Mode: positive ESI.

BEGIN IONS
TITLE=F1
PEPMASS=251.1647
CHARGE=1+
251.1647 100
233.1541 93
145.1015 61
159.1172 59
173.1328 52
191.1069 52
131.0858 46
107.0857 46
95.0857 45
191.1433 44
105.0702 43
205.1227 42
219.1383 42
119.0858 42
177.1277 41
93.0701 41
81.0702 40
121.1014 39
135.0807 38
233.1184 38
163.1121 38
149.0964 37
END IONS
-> Ion formula C15H23O3+; adduct and structure open. (p = 1.00). RT 430 s.
Annotated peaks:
  251.1647: C15H23O3+ (precursor)
  233.1541: C15H21O2+ (H2O lost)
  219.1383: C14H19O2+ (CH4O lost)
  205.1227: C13H17O2+ (C2H6O lost)
  191.1433: C13H19O+ (C2H4O2 lost)
  191.1069: C12H15O2+ (C3H8O lost)
  177.1277: C12H17O+ (C3H6O2 lost)
  173.1328: C13H17+ (C2H6O3 lost)
  163.1121: C11H15O+ (C4H8O2 lost)
  159.1172: C12H15+ (C3H8O3 lost)
  149.0964: C10H13O+ (C5H10O2 lost)
  145.1015: C11H13+ (C4H10O3 lost)
  135.0807: C9H11O+ (C6H12O2 lost)
  131.0858: C10H11+ (C5H12O3 lost)
  121.1014: C9H13+ (C6H10O3 lost)
  119.0858: C9H11+ (C6H12O3 lost)
  107.0857: C8H11+ (C7H12O3 lost)
  105.0702: C8H9+ (C7H14O3 lost)
  95.0857: C7H11+ (C8H12O3 lost)
  93.0701: C7H9+ (C8H14O3 lost)
  81.0702: C6H9+ (C9H14O3 lost)

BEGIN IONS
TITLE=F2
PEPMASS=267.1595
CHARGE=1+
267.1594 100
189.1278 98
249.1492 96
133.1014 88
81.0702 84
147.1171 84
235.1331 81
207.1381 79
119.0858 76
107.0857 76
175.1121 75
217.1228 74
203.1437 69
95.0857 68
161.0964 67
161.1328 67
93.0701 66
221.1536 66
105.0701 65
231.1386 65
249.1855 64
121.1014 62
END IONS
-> Ion formula C15H23O4+; adduct and structure open. (p = 1.00). RT 461 s.
Annotated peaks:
  267.1594: C15H23O4+ (precursor)
  249.1492: C15H21O3+ (H2O lost)
  235.1331: C14H19O3+ (CH4O lost)
  231.1386: C15H19O2+ (2 H2O lost)
  221.1536: C14H21O2+ (CH2O2 lost)
  217.1228: C14H17O2+ (CH6O2 lost)
  207.1381: C13H19O2+ (C2H4O2 lost)
  203.1437: C14H19O+ (CH2O2 + H2O lost)
  189.1278: C13H17O+ (C2H6O3 lost)
  175.1121: C12H15O+ (C3H8O3 lost)
  161.1328: C12H17+ (C3H6O4 lost)
  161.0964: C11H13O+ (C4H10O3 lost)
  147.1171: C11H15+ (C4H8O4 lost)
  133.1014: C10H13+ (C5H10O4 lost)
  121.1014: C9H13+ (C6H10O4 lost)
  119.0858: C9H11+ (C6H12O4 lost)
  107.0857: C8H11+ (C7H12O4 lost)
  105.0701: C8H9+ (C7H14O4 lost)
  95.0857: C7H11+ (C8H12O4 lost)
  93.0701: C7H9+ (C8H14O4 lost)
  81.0702: C6H9+ (C9H14O4 lost)

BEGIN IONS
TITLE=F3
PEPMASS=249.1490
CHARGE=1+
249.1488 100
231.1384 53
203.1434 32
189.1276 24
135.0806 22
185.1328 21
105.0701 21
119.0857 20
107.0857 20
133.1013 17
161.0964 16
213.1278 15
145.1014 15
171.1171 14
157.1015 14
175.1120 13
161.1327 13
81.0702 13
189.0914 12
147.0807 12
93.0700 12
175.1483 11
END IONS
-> Ion formula C15H21O3+; adduct and structure open. (p = 1.00). RT 439 s.
Annotated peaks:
  249.1488: C15H21O3+ (precursor)
  231.1384: C15H19O2+ (H2O lost)
  213.1278: C15H17O+ (2 H2O lost)
  203.1434: C14H19O+ (CH2O2 lost)
  189.1276: C13H17O+ (C2H4O2 lost)
  189.0914: C12H13O2+ (C3H8O lost)
  185.1328: C14H17+ (CH2O2 + H2O lost)
  175.1483: C13H19+ (C2H2O3 lost)
  175.1120: C12H15O+ (C3H6O2 lost)
  171.1171: C13H15+ (C2H6O3 lost)
  161.1327: C12H17+ (C3H4O3 lost)
  161.0964: C11H13O+ (C4H8O2 lost)
  157.1015: C12H13+ (C3H8O3 lost)
  147.0807: C10H11O+ (C5H10O2 lost)
  145.1014: C11H13+ (C4H8O3 lost)
  135.0806: C9H11O+ (C6H10O2 lost)
  133.1013: C10H13+ (C5H8O3 lost)
  119.0857: C9H11+ (C6H10O3 lost)
  107.0857: C8H11+ (C7H10O3 lost)
  105.0701: C8H9+ (C7H12O3 lost)
  93.0700: C7H9+ (C8H12O3 lost)
  81.0702: C6H9+ (C9H12O3 lost)

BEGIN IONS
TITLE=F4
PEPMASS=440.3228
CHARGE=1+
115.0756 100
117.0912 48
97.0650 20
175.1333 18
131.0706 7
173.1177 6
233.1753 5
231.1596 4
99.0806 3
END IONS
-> Ion C21H46NO8+, likely [M+NH4]+ of C21H42O8; structure open. (p = 0.99). RT 431 s.
Chance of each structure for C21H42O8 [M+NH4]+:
  CC(O)COC(C)COC(C)COC(C)COC(C)COC(C)COCC1CO1 (in silico) (0.13)
  not listed (0.87)
Annotated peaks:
  233.1753: C12H25O4+
  231.1596: C12H23O4+
  175.1333: C9H19O3+
  173.1177: C9H17O3+
  131.0706: C6H11O3+
  117.0912: C6H13O2+
  115.0756: C6H11O2+
  97.0650: C6H9O+

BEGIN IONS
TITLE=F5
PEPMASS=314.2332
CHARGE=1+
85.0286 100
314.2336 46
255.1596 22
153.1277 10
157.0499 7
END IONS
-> acylcarnitine; CAR 10:1; C17H31NO4; [M+H]+. RT 449 s.
Annotated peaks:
  314.2336: C17H32NO4+ (precursor)
  255.1596: C14H23O4+ (C3H9N lost)
  157.0499: C7H9O4+ (C10H23N lost)
  153.1277: C10H17O+ (C7H15NO3 lost)
  85.0286: C4H5O2+

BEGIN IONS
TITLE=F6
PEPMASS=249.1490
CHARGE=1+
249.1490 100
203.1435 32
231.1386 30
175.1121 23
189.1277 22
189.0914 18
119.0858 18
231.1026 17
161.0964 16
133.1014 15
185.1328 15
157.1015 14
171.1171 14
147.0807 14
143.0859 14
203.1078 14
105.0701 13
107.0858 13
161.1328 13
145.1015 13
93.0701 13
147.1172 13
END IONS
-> Ion formula C15H21O3+; adduct and structure open. (p = 1.00). RT 445 s.
Annotated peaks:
  249.1490: C15H21O3+ (precursor)
  231.1386: C15H19O2+ (H2O lost)
  203.1435: C14H19O+ (CH2O2 lost)
  203.1078: C13H15O2+ (C2H6O lost)
  189.1277: C13H17O+ (C2H4O2 lost)
  189.0914: C12H13O2+ (C3H8O lost)
  185.1328: C14H17+ (CH2O2 + H2O lost)
  175.1121: C12H15O+ (C3H6O2 lost)
  171.1171: C13H15+ (C2H6O3 lost)
  161.1328: C12H17+ (C3H4O3 lost)
  161.0964: C11H13O+ (C4H8O2 lost)
  157.1015: C12H13+ (C3H8O3 lost)
  147.1172: C11H15+ (C4H6O3 lost)
  147.0807: C10H11O+ (C5H10O2 lost)
  145.1015: C11H13+ (C4H8O3 lost)
  143.0859: C11H11+ (C4H10O3 lost)
  133.1014: C10H13+ (C5H8O3 lost)
  119.0858: C9H11+ (C6H10O3 lost)
  107.0858: C8H11+ (C7H10O3 lost)
  105.0701: C8H9+ (C7H12O3 lost)
  93.0701: C7H9+ (C8H12O3 lost)

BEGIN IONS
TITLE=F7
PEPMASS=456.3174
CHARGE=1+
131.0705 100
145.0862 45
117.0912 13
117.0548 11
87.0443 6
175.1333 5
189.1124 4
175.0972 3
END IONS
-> Ion C21H46NO9+, likely [M+NH4]+ of C21H42O9; structure open. (p = 0.99). RT 464 s.
Annotated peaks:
  175.1333: C9H19O3+
  145.0862: C7H13O3+
  131.0705: C6H11O3+
  117.0912: C6H13O2+
  117.0548: C5H9O3+
  87.0443: C4H7O2+

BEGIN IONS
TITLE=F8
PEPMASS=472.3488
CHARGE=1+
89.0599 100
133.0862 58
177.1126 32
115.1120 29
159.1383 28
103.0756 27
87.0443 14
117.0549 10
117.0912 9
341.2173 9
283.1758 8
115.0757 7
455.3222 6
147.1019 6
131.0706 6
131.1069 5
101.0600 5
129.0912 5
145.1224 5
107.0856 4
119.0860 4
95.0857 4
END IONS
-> Ion C22H50NO9+, likely [M+NH4]+ of C22H46O9; structure open. (p = 0.97). RT 452 s.
Annotated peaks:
  455.3222: C22H47O9+ (NH3 lost)
  341.2173: C15H33O8+ (C7H17NO lost)
  283.1758: C12H27O7+ (C10H23NO2 lost)
  177.1126: C8H17O4+
  159.1383: C9H19O2+
  147.1019: C7H15O3+
  145.1224: C8H17O2+
  133.0862: C6H13O3+
  131.1069: C7H15O2+
  131.0706: C6H11O3+
  129.0912: C7H13O2+
  119.0860: C9H11+
  117.0912: C6H13O2+
  117.0549: C5H9O3+
  115.1120: C7H15O+
  115.0757: C6H11O2+
  107.0856: C8H11+
  103.0756: C5H11O2+
  101.0600: C5H9O2+
  95.0857: C7H11+
  89.0599: C4H9O2+
  87.0443: C4H7O2+

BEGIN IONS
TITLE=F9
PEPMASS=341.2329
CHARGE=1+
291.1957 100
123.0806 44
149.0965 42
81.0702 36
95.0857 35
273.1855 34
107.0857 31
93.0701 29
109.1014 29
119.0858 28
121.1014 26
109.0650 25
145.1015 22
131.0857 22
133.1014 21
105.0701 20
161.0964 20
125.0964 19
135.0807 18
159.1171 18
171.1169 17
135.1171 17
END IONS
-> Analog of methyl (2E,4E,8E)-7,13-dihydroxy-4,8,12-trimethyltetradeca-2,4,8-trienoate (COC(=O)C=CC(C)=CCC(O)C(C)=CCCC(C)C(C)O); mass difference +30.0106, +CH2O. So [M+H]+ of C19H32O5. The formula is firmer than the structure. RT 451 s.
Annotated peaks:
  291.1957: C18H27O3+ (CH6O2 lost)
  273.1855: C18H25O2+ (CH8O3 lost)
  171.1169: C13H15+ (C6H18O5 lost)
  161.0964: C11H13O+ (C8H20O4 lost)
  159.1171: C12H15+ (C7H18O5 lost)
  149.0965: C10H13O+ (C9H20O4 lost)
  145.1015: C11H13+ (C8H20O5 lost)
  135.1171: C10H15+
  135.0807: C9H11O+
  133.1014: C10H13+
  131.0857: C10H11+
  125.0964: C8H13O+
  123.0806: C8H11O+
  121.1014: C9H13+
  119.0858: C9H11+
  109.1014: C8H13+
  109.0650: C7H9O+
  107.0857: C8H11+
  105.0701: C8H9+
  95.0857: C7H11+
  93.0701: C7H9+
  81.0702: C6H9+

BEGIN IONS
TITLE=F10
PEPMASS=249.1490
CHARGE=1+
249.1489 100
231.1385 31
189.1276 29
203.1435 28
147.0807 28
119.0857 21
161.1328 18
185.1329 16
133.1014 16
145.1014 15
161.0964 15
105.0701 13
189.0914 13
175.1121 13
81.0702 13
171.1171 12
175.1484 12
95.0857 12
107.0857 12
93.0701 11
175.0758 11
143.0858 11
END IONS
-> Ion formula C15H21O3+; adduct and structure open. (p = 1.00). RT 457 s.
Annotated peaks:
  249.1489: C15H21O3+ (precursor)
  231.1385: C15H19O2+ (H2O lost)
  203.1435: C14H19O+ (CH2O2 lost)
  189.1276: C13H17O+ (C2H4O2 lost)
  189.0914: C12H13O2+ (C3H8O lost)
  185.1329: C14H17+ (CH2O2 + H2O lost)
  175.1484: C13H19+ (C2H2O3 lost)
  175.1121: C12H15O+ (C3H6O2 lost)
  175.0758: C11H11O2+ (C4H10O lost)
  171.1171: C13H15+ (C2H6O3 lost)
  161.1328: C12H17+ (C3H4O3 lost)
  161.0964: C11H13O+ (C4H8O2 lost)
  147.0807: C10H11O+ (C5H10O2 lost)
  145.1014: C11H13+ (C4H8O3 lost)
  143.0858: C11H11+ (C4H10O3 lost)
  133.1014: C10H13+ (C5H8O3 lost)
  119.0857: C9H11+ (C6H10O3 lost)
  107.0857: C8H11+ (C7H10O3 lost)
  105.0701: C8H9+ (C7H12O3 lost)
  95.0857: C7H11+ (C8H10O3 lost)
  93.0701: C7H9+ (C8H12O3 lost)
  81.0702: C6H9+ (C9H12O3 lost)

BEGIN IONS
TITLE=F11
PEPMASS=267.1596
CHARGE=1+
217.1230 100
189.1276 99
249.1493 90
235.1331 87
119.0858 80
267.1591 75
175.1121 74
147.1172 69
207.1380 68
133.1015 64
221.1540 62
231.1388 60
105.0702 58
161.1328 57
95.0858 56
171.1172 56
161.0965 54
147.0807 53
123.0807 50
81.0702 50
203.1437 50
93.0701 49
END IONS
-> Level 3: related to the [M+H]+ ion of parthenolide, C=C1C(=O)OC2C1CCC(C)=CCCC1(C)OC21, with +H2O (+18.0106 Da). Ion formula C15H23O4+. The link is tentative. RT 442 s.
Annotated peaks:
  267.1591: C15H23O4+ (precursor)
  249.1493: C15H21O3+ (H2O lost)
  231.1388: C15H19O2+ (2 H2O lost)
  221.1540: C14H21O2+ (CH2O2 lost)
  207.1380: C13H19O2+ (C2H4O2 lost)
  203.1437: C14H19O+ (CH2O2 + H2O lost)
  189.1276: C13H17O+ (C2H6O3 lost)
  175.1121: C12H15O+ (C3H8O3 lost)
  171.1172: C13H15+ (C2H8O4 lost)
  161.1328: C12H17+ (C3H6O4 lost)
  161.0965: C11H13O+ (C4H10O3 lost)
  147.1172: C11H15+ (C4H8O4 lost)
  147.0807: C10H11O+ (C5H12O3 lost)
  133.1015: C10H13+ (C5H10O4 lost)
  123.0807: C8H11O+ (C7H12O3 lost)
  119.0858: C9H11+ (C6H12O4 lost)
  105.0702: C8H9+ (C7H14O4 lost)
  95.0858: C7H11+ (C8H12O4 lost)
  93.0701: C7H9+ (C8H14O4 lost)
  81.0702: C6H9+ (C9H14O4 lost)

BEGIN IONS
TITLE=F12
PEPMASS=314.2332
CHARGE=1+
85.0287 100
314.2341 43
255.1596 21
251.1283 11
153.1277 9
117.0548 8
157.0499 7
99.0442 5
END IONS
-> [M+H]+ of CAR 10:1, C17H31NO4 (rule-based lipid annotation). RT 443 s.
Annotated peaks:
  314.2341: C17H32NO4+ (precursor)
  255.1596: C14H23O4+ (C3H9N lost)
  157.0499: C7H9O4+ (C10H23N lost)
  153.1277: C10H17O+ (C7H15NO3 lost)
  117.0548: C5H9O3+ (C12H23NO lost)
  99.0442: C5H7O2+
  85.0287: C4H5O2+

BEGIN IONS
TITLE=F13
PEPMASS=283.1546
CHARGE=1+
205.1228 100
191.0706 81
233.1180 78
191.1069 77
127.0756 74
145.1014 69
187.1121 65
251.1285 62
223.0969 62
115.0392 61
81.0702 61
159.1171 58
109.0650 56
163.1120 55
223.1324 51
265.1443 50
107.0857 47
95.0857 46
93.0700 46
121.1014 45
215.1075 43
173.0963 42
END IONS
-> Ion C15H23O5+, likely [M+H]+ of C15H22O5; structure open. (p = 0.90). RT 444 s.
Annotated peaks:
  265.1443: C15H21O4+ (H2O lost)
  251.1285: C14H19O4+ (CH4O lost)
  233.1180: C14H17O3+ (CH6O2 lost)
  223.1324: C13H19O3+ (C2H4O2 lost)
  223.0969: C12H15O4+ (C3H8O lost)
  215.1075: C14H15O2+ (CH8O3 lost)
  205.1228: C13H17O2+ (C2H6O3 lost)
  191.1069: C12H15O2+ (C3H8O3 lost)
  187.1121: C13H15O+ (C2H8O4 lost)
  173.0963: C12H13O+ (C3H10O4 lost)
  163.1120: C11H15O+ (C4H8O4 lost)
  159.1171: C12H15+ (C3H8O5 lost)
  145.1014: C11H13+ (C4H10O5 lost)
  127.0756: C7H11O2+ (C8H12O3 lost)
  121.1014: C9H13+ (C6H10O5 lost)
  115.0392: C5H7O3+ (C10H16O2 lost)
  109.0650: C7H9O+ (C8H14O4 lost)
  107.0857: C8H11+ (C7H12O5 lost)
  95.0857: C7H11+ (C8H12O5 lost)
  93.0700: C7H9+ (C8H14O5 lost)
  81.0702: C6H9+

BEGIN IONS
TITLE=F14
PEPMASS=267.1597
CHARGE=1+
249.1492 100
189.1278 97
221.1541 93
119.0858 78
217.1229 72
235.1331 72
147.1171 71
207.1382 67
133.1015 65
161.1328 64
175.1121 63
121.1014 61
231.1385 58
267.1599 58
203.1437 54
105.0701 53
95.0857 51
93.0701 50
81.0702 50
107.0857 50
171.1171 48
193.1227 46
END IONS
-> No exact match. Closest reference: artemisinin, CC1CCC2C(C)C(=O)OC3OC4(C)CCC1C32OO4 ([M+H-H2O]+ 265.1434), shifted by +2.0157 (+H2). That gives C15H23O4+. The scaffold is a hypothesis. RT 447 s.
Annotated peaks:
  267.1599: C15H23O4+ (precursor)
  249.1492: C15H21O3+ (H2O lost)
  231.1385: C15H19O2+ (2 H2O lost)
  221.1541: C14H21O2+ (CH2O2 lost)
  207.1382: C13H19O2+ (C2H4O2 lost)
  203.1437: C14H19O+ (CH2O2 + H2O lost)
  193.1227: C12H17O2+ (C3H6O2 lost)
  189.1278: C13H17O+ (C2H6O3 lost)
  175.1121: C12H15O+ (C3H8O3 lost)
  161.1328: C12H17+ (C3H6O4 lost)
  147.1171: C11H15+ (C4H8O4 lost)
  133.1015: C10H13+ (C5H10O4 lost)
  121.1014: C9H13+ (C6H10O4 lost)
  119.0858: C9H11+ (C6H12O4 lost)
  107.0857: C8H11+ (C7H12O4 lost)
  105.0701: C8H9+ (C7H14O4 lost)
  95.0857: C7H11+ (C8H12O4 lost)
  93.0701: C7H9+ (C8H14O4 lost)
  81.0702: C6H9+ (C9H14O4 lost)

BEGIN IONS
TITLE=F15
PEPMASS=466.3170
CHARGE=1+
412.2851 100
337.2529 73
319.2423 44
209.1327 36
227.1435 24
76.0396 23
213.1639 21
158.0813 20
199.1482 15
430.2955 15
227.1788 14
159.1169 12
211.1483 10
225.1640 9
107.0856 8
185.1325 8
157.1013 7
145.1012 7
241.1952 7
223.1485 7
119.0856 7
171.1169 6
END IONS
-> [M+H]+, C26H43NO6, CC(CCC(=O)NCC(=O)O)C1CCC2C3C(O)CC4CC(O)CCC4(C)C3CC(O)C12C, glycocholic acid [level 2] Regioisomers cannot be ruled out by MS2. RT 462 s.
Annotated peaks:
  430.2955: C26H40NO4+ (2 H2O lost)
  412.2851: C26H38NO3+ (3 H2O lost)
  337.2529: C24H33O+ (C2H11NO5 lost)
  319.2423: C24H31+ (C2H13NO6 lost)
  241.1952: C18H25+
  227.1788: C17H23+
  227.1435: C16H19O+
  225.1640: C17H21+
  223.1485: C17H19+
  213.1639: C16H21+
  211.1483: C16H19+
  209.1327: C16H17+
  199.1482: C15H19+
  185.1325: C14H17+
  171.1169: C13H15+
  159.1169: C12H15+
  158.0813: C7H12NO3+
  157.1013: C12H13+
  145.1012: C11H13+
  119.0856: C9H11+
  107.0856: C8H11+
  76.0396: C2H6NO2+

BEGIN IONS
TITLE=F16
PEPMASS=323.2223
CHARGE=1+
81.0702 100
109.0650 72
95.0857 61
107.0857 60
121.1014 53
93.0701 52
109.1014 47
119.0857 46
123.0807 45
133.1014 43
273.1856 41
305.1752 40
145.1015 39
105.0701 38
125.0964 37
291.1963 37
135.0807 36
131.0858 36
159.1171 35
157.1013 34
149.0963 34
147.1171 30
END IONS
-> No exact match. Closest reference: FA 18:3;O2 ([M+H-H2O]+ 293.2111), shifted by +30.0106 (+CH2O). That gives C19H31O4+. Treat the relationship as a lead only. RT 456 s.
Annotated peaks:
  159.1171: C12H15+ (C7H16O4 lost)
  157.1013: C12H13+ (C7H18O4 lost)
  149.0963: C10H13O+ (C9H18O3 lost)
  147.1171: C11H15+ (C8H16O4 lost)
  145.1015: C11H13+ (C8H18O4 lost)
  135.0807: C9H11O+ (C10H20O3 lost)
  133.1014: C10H13+ (C9H18O4 lost)
  131.0858: C10H11+ (C9H20O4 lost)
  125.0964: C8H13O+ (C11H18O3 lost)
  123.0807: C8H11O+
  121.1014: C9H13+
  119.0857: C9H11+
  109.1014: C8H13+
  109.0650: C7H9O+
  107.0857: C8H11+
  105.0701: C8H9+
  95.0857: C7H11+
  93.0701: C7H9+
  81.0702: C6H9+

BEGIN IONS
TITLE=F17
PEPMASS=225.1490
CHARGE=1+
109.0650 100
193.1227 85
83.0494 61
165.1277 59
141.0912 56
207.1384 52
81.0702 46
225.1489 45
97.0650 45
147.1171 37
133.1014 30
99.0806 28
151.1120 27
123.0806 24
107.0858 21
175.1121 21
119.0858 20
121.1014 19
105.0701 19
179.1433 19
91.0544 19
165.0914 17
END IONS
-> Ion formula C13H21O3+; adduct and structure open. (p = 1.00). RT 446 s.
Annotated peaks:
  225.1489: C13H21O3+ (precursor)
  207.1384: C13H19O2+ (H2O lost)
  193.1227: C12H17O2+ (CH4O lost)
  179.1433: C12H19O+ (CH2O2 lost)
  175.1121: C12H15O+ (CH6O2 lost)
  165.1277: C11H17O+ (C2H4O2 lost)
  165.0914: C10H13O2+ (C3H8O lost)
  151.1120: C10H15O+ (C3H6O2 lost)
  147.1171: C11H15+ (C2H6O3 lost)
  141.0912: C8H13O2+ (C5H8O lost)
  133.1014: C10H13+ (C3H8O3 lost)
  123.0806: C8H11O+ (C5H10O2 lost)
  121.1014: C9H13+ (C4H8O3 lost)
  119.0858: C9H11+ (C4H10O3 lost)
  109.0650: C7H9O+ (C6H12O2 lost)
  107.0858: C8H11+ (C5H10O3 lost)
  105.0701: C8H9+ (C5H12O3 lost)
  99.0806: C6H11O+ (C7H10O2 lost)
  97.0650: C6H9O+ (C7H12O2 lost)
  91.0544: C7H7+ (C6H14O3 lost)
  83.0494: C5H7O+ (C8H14O2 lost)
  81.0702: C6H9+ (C7H12O3 lost)

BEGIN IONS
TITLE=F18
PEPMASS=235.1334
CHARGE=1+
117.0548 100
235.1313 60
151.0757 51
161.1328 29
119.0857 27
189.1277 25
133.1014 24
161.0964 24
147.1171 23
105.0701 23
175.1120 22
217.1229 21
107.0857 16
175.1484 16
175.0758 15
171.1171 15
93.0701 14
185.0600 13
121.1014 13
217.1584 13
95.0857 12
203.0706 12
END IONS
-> No annotation. RT 431 s.

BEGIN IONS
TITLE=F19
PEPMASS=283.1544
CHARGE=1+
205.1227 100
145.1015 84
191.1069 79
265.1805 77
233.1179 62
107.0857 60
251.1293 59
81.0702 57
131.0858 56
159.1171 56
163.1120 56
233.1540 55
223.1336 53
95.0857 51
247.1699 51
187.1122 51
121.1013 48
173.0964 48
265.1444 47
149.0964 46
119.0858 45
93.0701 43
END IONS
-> Ion C15H23O5+, likely [M+H]+ of C15H22O5; structure open. (p = 0.84). RT 459 s.
Annotated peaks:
  265.1444: C15H21O4+ (H2O lost)
  233.1179: C14H17O3+ (CH6O2 lost)
  223.1336: C13H19O3+ (C2H4O2 lost)
  205.1227: C13H17O2+ (C2H6O3 lost)
  191.1069: C12H15O2+ (C3H8O3 lost)
  187.1122: C13H15O+ (C2H8O4 lost)
  173.0964: C12H13O+ (C3H10O4 lost)
  163.1120: C11H15O+ (C4H8O4 lost)
  159.1171: C12H15+ (C3H8O5 lost)
  149.0964: C10H13O+ (C5H10O4 lost)
  145.1015: C11H13+ (C4H10O5 lost)
  131.0858: C10H11+ (C5H12O5 lost)
  121.1013: C9H13+ (C6H10O5 lost)
  119.0858: C9H11+ (C6H12O5 lost)
  107.0857: C8H11+ (C7H12O5 lost)
  95.0857: C7H11+ (C8H12O5 lost)
  93.0701: C7H9+ (C8H14O5 lost)
  81.0702: C6H9+

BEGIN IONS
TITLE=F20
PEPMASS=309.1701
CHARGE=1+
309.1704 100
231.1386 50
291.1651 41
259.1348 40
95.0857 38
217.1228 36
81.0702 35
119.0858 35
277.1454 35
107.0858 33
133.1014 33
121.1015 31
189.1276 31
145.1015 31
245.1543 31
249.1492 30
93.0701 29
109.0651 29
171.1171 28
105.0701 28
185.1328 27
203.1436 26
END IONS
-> Ion formula C17H25O5+; adduct and structure open. (p = 1.00). RT 443 s.
Annotated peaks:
  309.1704: C17H25O5+ (precursor)
  249.1492: C15H21O3+ (C2H4O2 lost)
  245.1543: C16H21O2+ (CH2O2 + H2O lost)
  231.1386: C15H19O2+ (C2H6O3 lost)
  217.1228: C14H17O2+ (C3H8O3 lost)
  203.1436: C14H19O+ (C3H6O4 lost)
  189.1276: C13H17O+ (C4H8O4 lost)
  185.1328: C14H17+ (C3H8O5 lost)
  171.1171: C13H15+ (C4H10O5 lost)
  145.1015: C11H13+ (C6H12O5 lost)
  133.1014: C10H13+ (C7H12O5 lost)
  121.1015: C9H13+ (C8H12O5 lost)
  119.0858: C9H11+ (C8H14O5 lost)
  109.0651: C7H9O+
  107.0858: C8H11+
  105.0701: C8H9+
  95.0857: C7H11+
  93.0701: C7H9+
  81.0702: C6H9+

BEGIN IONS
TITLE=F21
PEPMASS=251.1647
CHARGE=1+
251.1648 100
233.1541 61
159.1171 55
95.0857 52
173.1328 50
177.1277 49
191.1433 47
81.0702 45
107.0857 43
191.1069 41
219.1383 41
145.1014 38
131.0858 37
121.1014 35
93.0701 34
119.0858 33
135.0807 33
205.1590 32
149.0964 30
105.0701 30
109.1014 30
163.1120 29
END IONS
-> Ion formula C15H23O3+; adduct and structure open. (p = 1.00). RT 451 s.
Annotated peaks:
  251.1648: C15H23O3+ (precursor)
  233.1541: C15H21O2+ (H2O lost)
  219.1383: C14H19O2+ (CH4O lost)
  205.1590: C14H21O+ (CH2O2 lost)
  191.1433: C13H19O+ (C2H4O2 lost)
  191.1069: C12H15O2+ (C3H8O lost)
  177.1277: C12H17O+ (C3H6O2 lost)
  173.1328: C13H17+ (C2H6O3 lost)
  163.1120: C11H15O+ (C4H8O2 lost)
  159.1171: C12H15+ (C3H8O3 lost)
  149.0964: C10H13O+ (C5H10O2 lost)
  145.1014: C11H13+ (C4H10O3 lost)
  135.0807: C9H11O+ (C6H12O2 lost)
  131.0858: C10H11+ (C5H12O3 lost)
  121.1014: C9H13+ (C6H10O3 lost)
  119.0858: C9H11+ (C6H12O3 lost)
  109.1014: C8H13+ (C7H10O3 lost)
  107.0857: C8H11+ (C7H12O3 lost)
  105.0701: C8H9+ (C7H14O3 lost)
  95.0857: C7H11+ (C8H12O3 lost)
  93.0701: C7H9+ (C8H14O3 lost)
  81.0702: C6H9+ (C9H14O3 lost)

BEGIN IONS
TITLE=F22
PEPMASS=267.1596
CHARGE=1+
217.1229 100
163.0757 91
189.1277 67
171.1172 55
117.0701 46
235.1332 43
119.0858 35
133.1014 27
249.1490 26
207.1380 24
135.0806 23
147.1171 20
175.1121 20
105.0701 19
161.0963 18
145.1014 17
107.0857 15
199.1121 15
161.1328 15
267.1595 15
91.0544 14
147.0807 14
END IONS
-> Ion formula C15H23O4+; adduct and structure open. (p = 1.00). RT 429 s.
Annotated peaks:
  267.1595: C15H23O4+ (precursor)
  249.1490: C15H21O3+ (H2O lost)
  235.1332: C14H19O3+ (CH4O lost)
  217.1229: C14H17O2+ (CH6O2 lost)
  207.1380: C13H19O2+ (C2H4O2 lost)
  199.1121: C14H15O+ (CH8O3 lost)
  189.1277: C13H17O+ (C2H6O3 lost)
  175.1121: C12H15O+ (C3H8O3 lost)
  171.1172: C13H15+ (C2H8O4 lost)
  163.0757: C10H11O2+ (C5H12O2 lost)
  161.1328: C12H17+ (C3H6O4 lost)
  161.0963: C11H13O+ (C4H10O3 lost)
  147.1171: C11H15+ (C4H8O4 lost)
  147.0807: C10H11O+ (C5H12O3 lost)
  145.1014: C11H13+ (C4H10O4 lost)
  135.0806: C9H11O+ (C6H12O3 lost)
  133.1014: C10H13+ (C5H10O4 lost)
  119.0858: C9H11+ (C6H12O4 lost)
  117.0701: C9H9+ (C6H14O4 lost)
  107.0857: C8H11+ (C7H12O4 lost)
  105.0701: C8H9+ (C7H14O4 lost)
  91.0544: C7H7+ (C8H16O4 lost)

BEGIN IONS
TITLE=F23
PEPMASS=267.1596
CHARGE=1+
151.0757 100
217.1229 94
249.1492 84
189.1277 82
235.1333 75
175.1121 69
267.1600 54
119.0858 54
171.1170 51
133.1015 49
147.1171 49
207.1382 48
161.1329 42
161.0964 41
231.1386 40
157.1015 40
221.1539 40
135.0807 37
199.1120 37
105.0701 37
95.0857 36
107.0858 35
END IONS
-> Ion formula C15H23O4+; adduct and structure open. (p = 1.00). RT 436 s.
Annotated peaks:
  267.1600: C15H23O4+ (precursor)
  249.1492: C15H21O3+ (H2O lost)
  235.1333: C14H19O3+ (CH4O lost)
  231.1386: C15H19O2+ (2 H2O lost)
  221.1539: C14H21O2+ (CH2O2 lost)
  217.1229: C14H17O2+ (CH6O2 lost)
  207.1382: C13H19O2+ (C2H4O2 lost)
  199.1120: C14H15O+ (CH8O3 lost)
  189.1277: C13H17O+ (C2H6O3 lost)
  175.1121: C12H15O+ (C3H8O3 lost)
  171.1170: C13H15+ (C2H8O4 lost)
  161.1329: C12H17+ (C3H6O4 lost)
  161.0964: C11H13O+ (C4H10O3 lost)
  157.1015: C12H13+ (C3H10O4 lost)
  151.0757: C9H11O2+ (C6H12O2 lost)
  147.1171: C11H15+ (C4H8O4 lost)
  135.0807: C9H11O+ (C6H12O3 lost)
  133.1015: C10H13+ (C5H10O4 lost)
  119.0858: C9H11+ (C6H12O4 lost)
  107.0858: C8H11+ (C7H12O4 lost)
  105.0701: C8H9+ (C7H14O4 lost)
  95.0857: C7H11+ (C8H12O4 lost)

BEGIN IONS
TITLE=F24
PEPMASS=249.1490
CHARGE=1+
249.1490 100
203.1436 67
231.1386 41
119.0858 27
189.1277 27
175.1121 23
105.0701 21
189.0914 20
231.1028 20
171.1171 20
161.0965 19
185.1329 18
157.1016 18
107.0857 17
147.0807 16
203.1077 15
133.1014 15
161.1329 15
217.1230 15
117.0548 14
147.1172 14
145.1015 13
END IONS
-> Ion formula C15H21O3+; adduct and structure open. (p = 1.00). RT 432 s.
Annotated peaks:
  249.1490: C15H21O3+ (precursor)
  231.1386: C15H19O2+ (H2O lost)
  217.1230: C14H17O2+ (CH4O lost)
  203.1436: C14H19O+ (CH2O2 lost)
  203.1077: C13H15O2+ (C2H6O lost)
  189.1277: C13H17O+ (C2H4O2 lost)
  189.0914: C12H13O2+ (C3H8O lost)
  185.1329: C14H17+ (CH2O2 + H2O lost)
  175.1121: C12H15O+ (C3H6O2 lost)
  171.1171: C13H15+ (C2H6O3 lost)
  161.1329: C12H17+ (C3H4O3 lost)
  161.0965: C11H13O+ (C4H8O2 lost)
  157.1016: C12H13+ (C3H8O3 lost)
  147.1172: C11H15+ (C4H6O3 lost)
  147.0807: C10H11O+ (C5H10O2 lost)
  145.1015: C11H13+ (C4H8O3 lost)
  133.1014: C10H13+ (C5H8O3 lost)
  119.0858: C9H11+ (C6H10O3 lost)
  117.0548: C5H9O3+ (C10H12 lost)
  107.0857: C8H11+ (C7H10O3 lost)
  105.0701: C8H9+ (C7H12O3 lost)

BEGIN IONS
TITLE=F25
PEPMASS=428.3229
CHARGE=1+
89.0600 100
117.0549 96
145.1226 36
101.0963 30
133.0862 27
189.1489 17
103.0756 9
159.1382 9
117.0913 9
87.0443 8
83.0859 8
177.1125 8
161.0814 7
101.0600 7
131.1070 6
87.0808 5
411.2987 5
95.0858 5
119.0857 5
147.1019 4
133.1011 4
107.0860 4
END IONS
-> Ion C20H46NO8+, likely [M+NH4]+ of C20H42O8; structure open. (p = 0.91). RT 442 s.
Annotated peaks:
  189.1489: C10H21O3+
  177.1125: C8H17O4+
  161.0814: C7H13O4+
  159.1382: C9H19O2+
  145.1226: C8H17O2+
  133.0862: C6H13O3+
  131.1070: C7H15O2+
  119.0857: C9H11+
  117.0913: C6H13O2+
  117.0549: C5H9O3+
  103.0756: C5H11O2+
  101.0963: C6H13O+
  101.0600: C5H9O2+
  95.0858: C7H11+
  89.0600: C4H9O2+
  87.0808: C5H11O+
  87.0443: C4H7O2+
  83.0859: C6H11+

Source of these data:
Source given for the study: environmental samples
Acquired on: Q Exactive
Sample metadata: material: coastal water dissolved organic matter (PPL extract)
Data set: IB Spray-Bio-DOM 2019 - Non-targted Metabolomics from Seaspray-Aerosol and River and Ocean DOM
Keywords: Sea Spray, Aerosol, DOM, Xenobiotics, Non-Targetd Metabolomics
